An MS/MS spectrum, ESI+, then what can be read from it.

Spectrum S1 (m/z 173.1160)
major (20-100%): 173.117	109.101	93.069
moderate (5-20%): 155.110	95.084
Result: C9H17O3+; most likely C9H16O3 as [M+H]+. No structure assigned. RT 379 s.
Ranked candidates for C9H16O3 [M+H]+: Hexacyclonate, O=C(O)CC1(CO)CCCCC1, p=30%; 3-hydroxy-2,2,3-trimethylcyclopentane-1-carboxylic acid, CC1(O)CCC(C(=O)O)C1(C)C, p=8%; 4-hydroxy-2,2-dimethylcyclohexane-1-carboxylic acid, CC1(C)CC(O)CCC1C(=O)O, p=4%; something else, p=58%
Peak formulas, by exact mass: 173.117 C9H17O3+ (precursor); 109.101 C8H13+ (CH2O2 + H2O lost); 95.084 C7H11+ (C2H6O3 lost); 93.069 C7H9+ (C2H8O3 lost)

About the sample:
Source: Homo sapiens
Acquired on: maXis
Extract: 80% methanol
Treatment: decomposition of donor body outdoors
Method: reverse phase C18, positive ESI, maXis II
Material: skin swab
Clinical group: deceased
Data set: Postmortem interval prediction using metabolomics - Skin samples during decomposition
